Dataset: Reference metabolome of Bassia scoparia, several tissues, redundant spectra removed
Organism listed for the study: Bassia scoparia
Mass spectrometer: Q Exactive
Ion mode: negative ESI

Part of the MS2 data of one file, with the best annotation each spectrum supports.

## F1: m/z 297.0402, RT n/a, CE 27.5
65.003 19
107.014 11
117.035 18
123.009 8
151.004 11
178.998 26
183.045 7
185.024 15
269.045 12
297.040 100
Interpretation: The ion is C16H9O6-. Estimated probability 1.00.
Fragment ions: 65.003 C4HO-; 117.035 C8H5O-; 183.045 C12H7O2-; 297.040 C16H9O6- (precursor)

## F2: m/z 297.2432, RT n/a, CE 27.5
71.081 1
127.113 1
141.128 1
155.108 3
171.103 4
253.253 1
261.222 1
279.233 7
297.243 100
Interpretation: The ion is C18H33O3-. Likely class: Fatty Acyls. Estimated probability 1.00.
Fragment ions: 127.113 C8H15O-; 141.128 C9H17O-; 155.108 C9H15O2-; 171.103 C9H15O3-; 279.233 C18H31O2-; 297.243 C18H33O3- (precursor)

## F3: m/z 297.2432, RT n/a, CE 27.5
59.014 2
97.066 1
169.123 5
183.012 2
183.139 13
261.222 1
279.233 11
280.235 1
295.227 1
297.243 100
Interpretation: The ion is C18H33O3-. Likely class: Fatty Acyls. Estimated probability 1.00.
Fragment ions: 59.014 C2H3O2-; 169.123 C10H17O2-; 183.139 C11H19O2-; 279.233 C18H31O2-; 297.243 C18H33O3- (precursor)

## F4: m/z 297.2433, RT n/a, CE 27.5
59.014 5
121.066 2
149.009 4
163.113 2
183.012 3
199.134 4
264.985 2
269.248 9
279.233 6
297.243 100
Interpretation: The ion is C18H33O3-. Estimated probability 0.98.
Fragment ions: 59.014 C2H3O2-; 121.066 C8H9O-; 163.113 C11H15O-; 199.134 C11H19O3-; 269.248 C17H33O2-; 279.233 C18H31O2-; 297.243 C18H33O3- (precursor)

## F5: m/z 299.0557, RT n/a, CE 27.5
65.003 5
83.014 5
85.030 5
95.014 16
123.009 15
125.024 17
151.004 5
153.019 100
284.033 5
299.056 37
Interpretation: The ion is C16H11O6-. Estimated probability 0.97.
Fragment ions: 65.003 C4HO-; 83.014 C4H3O2-; 85.030 C4H5O2-; 95.014 C5H3O2-; 125.024 C6H5O3-; 153.019 C7H5O4-; 299.056 C16H11O6- (precursor)
